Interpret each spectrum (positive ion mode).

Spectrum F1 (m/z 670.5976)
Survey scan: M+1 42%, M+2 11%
89.1229(258)
102.1278(741)
228.9673(450)
243.9752(310)
369.2990(368) C22H41O4+
453.3942(306) C28H53O4+
478.0533(260)
481.4249(999) C30H57O4+
509.4563(942) C32H61O4+
535.6160(237) C38H79+
ID: The ion is C40H80NO6+. (p = 0.99). RT = 19.9 min CE 23.

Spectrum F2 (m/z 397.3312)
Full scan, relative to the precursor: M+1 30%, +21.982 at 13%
57.0699(74) C4H9+
67.0543(10) C5H7+
71.0855(27) C5H11+
81.0699(91) C6H9+
83.0855(5) C6H11+
85.1013(17) C6H13+
95.0856(26) C7H11+
99.0805(23) C6H11O+
109.1010(12) C8H13+
127.1117(126) C8H15O+
137.1326(14) C10H17+
155.1431(109) C10H19O+
225.1850(8) C14H25O2+
253.2162(10) C16H29O2+
397.3310(999) precursor
ID: The ion is C24H45O4+. Likely class: Fatty Acyls. May be an in-source fragment. (p = 0.99). RT = 19.8 min CE 23.

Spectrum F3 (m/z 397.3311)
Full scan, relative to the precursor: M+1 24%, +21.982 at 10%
57.0699(72) C4H9+
67.0542(12) C5H7+
71.0855(25) C5H11+
81.0699(80) C6H9+
85.1012(20) C6H13+
95.0855(28) C7H11+
99.0805(25) C6H11O+
109.1012(14) C8H13+
127.1117(131) C8H15O+
137.1325(17) C10H17+
155.1431(95) C10H19O+
225.1848(8) C14H25O2+
253.2159(7) C16H29O2+
397.3309(999) precursor
ID: The ion is C24H45O4+. Likely class: Fatty Acyls. May be an in-source fragment. (p = 0.99). RT = 20.0 min CE 23.

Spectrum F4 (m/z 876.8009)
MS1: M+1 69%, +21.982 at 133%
575.5022(148) C37H67O4+
577.5180(999) C37H69O4+
578.5222(79)
579.5312(124)
602.5222(54)
603.5331(592) C39H71O4+
ID: triacylglycerol; TG 52:2; C55H102O6; [M+NH4]+. Only the total of carbons and double bonds is known. RT = 19.8 min CE 23.

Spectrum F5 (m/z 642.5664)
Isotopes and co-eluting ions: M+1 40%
117.9768(327)
135.0805(999) C9H11O+
191.1071(837) C12H15O2+
202.0892(577)
228.9579(290)
228.9700(446)
325.1807(427)
336.7418(342)
397.3313(637) C24H45O4+
453.3939(986) C28H53O4+
475.2486(366)
481.4264(888) C30H57O4+
485.4260(354)
620.4590(346)
624.4391(373)
ID: The ion is C38H76NO6+. Likely class: Glycerolipids. (p = 1.00). RT = 19.8 min CE 23.

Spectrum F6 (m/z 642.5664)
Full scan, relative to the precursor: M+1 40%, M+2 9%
102.1276(316)
133.0187(281)
135.0803(384) C9H11O+
160.0716(269)
191.1069(805) C12H15O2+
228.9685(381)
240.3045(290)
325.1793(373)
374.7888(275)
397.3298(344)
411.1204(320)
425.3621(754) C26H49O4+
443.4511(269)
453.3947(999) C28H53O4+
475.2475(273)
481.4259(721) C30H57O4+
ID: The ion is C38H76NO6+. (p = 1.00). RT = 20.0 min CE 23.

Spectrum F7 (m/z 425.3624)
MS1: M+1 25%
57.0699(43) C4H9+
67.0543(10) C5H7+
71.0855(24) C5H11+
81.0699(73) C6H9+
83.0855(11) C6H11+
85.1013(16) C6H13+
95.0855(40) C7H11+
99.0803(25) C6H11O+
109.1011(15) C8H13+
117.1042(5)
127.1119(36) C8H15O+
137.1325(11) C10H17+
155.1430(101) C10H19O+
173.1538(7) C10H21O2+
183.1746(27) C12H23O+
200.0347(5)
221.0007(6)
228.9629(8)
253.2164(6) C16H29O2+
259.0488(6)
349.7036(6)
425.3623(999) precursor
ID: The ion is C26H49O4+. May be an in-source fragment. (p = 1.00). RT = 19.8 min CE 23.

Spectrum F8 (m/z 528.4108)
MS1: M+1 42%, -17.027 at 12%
85.1013(202) C6H13+
89.0599(919) C4H9O2+
115.1542(204)
117.0085(242)
121.8974(199)
133.0861(999) C6H13O3+
156.9462(204)
177.1122(503) C8H17O4+
228.1943(196)
229.2154(256) C14H29O2+
266.1748(516) C15H24NO3+
273.2440(218) C19H31N+•
511.3842(648) C26H55O9+ (NH3 lost)
528.4152(310) precursor
ID: The ion is C26H58NO9+. Likely class: Organooxygen compounds. (p = 0.98). RT = 19.9 min CE 23.

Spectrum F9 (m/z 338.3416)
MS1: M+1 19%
71.0855(13) C5H11+
81.9807(11)
101.9615(12)
109.1012(17) C8H13+
110.1218(10)
123.1172(12) C9H15+
126.1107(10)
128.1072(9) C7H14NO+
170.0216(12)
170.2034(11)
177.1630(13) C13H21+
242.1189(11)
256.2628(14) C16H34NO+ (C6H10 lost)
300.6942(10)
303.3046(51) C22H39+ (H2O + NH3 lost)
321.3152(82) C22H41O+ (NH3 lost)
338.3416(999) precursor
ID: The ion is C22H44NO+. (p = 0.95). RT = 20.0 min CE 23.

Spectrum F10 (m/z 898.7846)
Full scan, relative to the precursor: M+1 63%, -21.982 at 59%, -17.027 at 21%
202.0776(134) C16H10+•
228.9668(47)
263.2375(50) C18H31O+
599.5031(667) C39H67O4+
600.5068(114)
601.5180(999) C39H69O4+
603.5340(90) C39H71O4+
881.7505(50)
ID: [M+NH4]+ of TG 54:5, C57H100O6 (rule-based lipid annotation). RT = 20.1 min CE 23.

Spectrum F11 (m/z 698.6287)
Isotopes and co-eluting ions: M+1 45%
102.1276(952)
103.8509(308)
141.9837(306)
177.0734(268)
228.9615(484)
239.0945(455)
295.1042(302)
369.1220(350)
488.4424(330)
509.4554(999) C32H61O4+
531.0598(322)
537.4876(574) C34H65O4+
ID: The ion is C42H84NO6+. (p = 1.00). RT = 19.8 min CE 23.

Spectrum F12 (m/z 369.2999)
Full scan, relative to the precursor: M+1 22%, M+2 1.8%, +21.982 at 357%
57.0698(129) C4H9+
67.0542(12) C5H7+
71.0854(12) C5H11+
81.0698(68) C6H9+
99.0804(45) C6H11O+
109.1010(38) C8H13+
127.1116(270) C8H15O+
155.1430(17) C10H19O+
225.1851(17) C14H25O2+
369.2994(999) precursor
ID: The ion is C22H41O4+. May be an in-source fragment. (p = 1.00). RT = 20.0 min CE 23.

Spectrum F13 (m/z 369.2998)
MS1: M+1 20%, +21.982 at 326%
57.0699(141) C4H9+
71.0856(12) C5H11+
81.0699(77) C6H9+
99.0805(32) C6H11O+
109.1012(27) C8H13+
127.1118(273) C8H15O+
155.1431(12) C10H19O+
202.0776(26)
369.2998(999) precursor
ID: The ion is C22H41O4+. (p = 1.00). RT = 19.8 min CE 23.

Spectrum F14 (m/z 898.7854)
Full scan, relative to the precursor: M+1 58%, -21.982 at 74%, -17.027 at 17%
202.0893(48)
228.9662(46)
263.2372(54) C18H31O+
599.5023(766) C39H67O4+
600.5052(132)
601.5176(999) C39H69O4+
602.5216(45)
603.5322(115)
881.7538(57)
ID: triacylglycerol; TG 54:5; C57H100O6; [M+NH4]+. RT = 19.9 min CE 23.

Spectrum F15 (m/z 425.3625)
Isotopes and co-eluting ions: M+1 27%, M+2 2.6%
57.0682(7)
57.0699(56) C4H9+
71.0855(35) C5H11+
81.0699(71) C6H9+
83.0858(12) C6H11+
85.1013(23) C6H13+
95.0855(42) C7H11+
99.0804(15) C6H11O+
102.9014(6)
109.1013(18) C8H13+
127.1117(50) C8H15O+
137.1324(19) C10H17+
155.1431(106) C10H19O+
183.1744(23) C12H23O+
228.9645(7)
253.2159(9) C16H29O2+
425.3624(999) precursor
ID: The ion is C26H49O4+. May be an in-source fragment. (p = 1.00). RT = 19.9 min CE 23.

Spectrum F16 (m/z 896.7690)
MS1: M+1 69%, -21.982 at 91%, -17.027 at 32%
263.2374(47) C18H31O+
597.4863(111) C39H65O4+
599.5027(999) C39H67O4+
601.5154(118)
879.7399(50)
ID: triacylglycerol; TG 54:6; C57H98O6; [M+NH4]+. RT = 19.9 min CE 23.

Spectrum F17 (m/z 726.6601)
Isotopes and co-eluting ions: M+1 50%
102.1279(999)
119.0751(235)
172.7954(230)
283.2158(259)
331.1057(277)
425.3598(308)
537.4863(626) C34H65O4+
655.0668(249)
ID: The ion is C44H88NO6+. (p = 0.94). RT = 20.0 min CE 23.

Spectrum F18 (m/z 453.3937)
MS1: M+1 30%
57.0698(36) C4H9+
71.0855(28) C5H11+
81.0699(83) C6H9+
83.0857(15) C6H11+
85.1012(14) C6H13+
89.0598(19)
95.0855(35) C7H11+
99.0803(23) C6H11O+
109.1012(37) C8H13+
123.1167(16) C9H15+
127.1118(42) C8H15O+
155.1431(59) C10H19O+
168.0913(13)
183.1747(53) C12H23O+
211.2058(20) C14H27O+
228.9631(15)
453.3936(999) precursor
ID: The ion is C28H53O4+. May be an in-source fragment. (p = 0.94). RT = 20.0 min CE 23.

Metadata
Species: Homo sapiens
Mass spectrometer: Thermo Orbitrap Exploris 240
Strain: HFF-hTERT fibroblasts
Material: cultured fibroblast cells
Treatment: HCMV infection (TB40/E-GFP)
Time: 48 hours post infection
Sample: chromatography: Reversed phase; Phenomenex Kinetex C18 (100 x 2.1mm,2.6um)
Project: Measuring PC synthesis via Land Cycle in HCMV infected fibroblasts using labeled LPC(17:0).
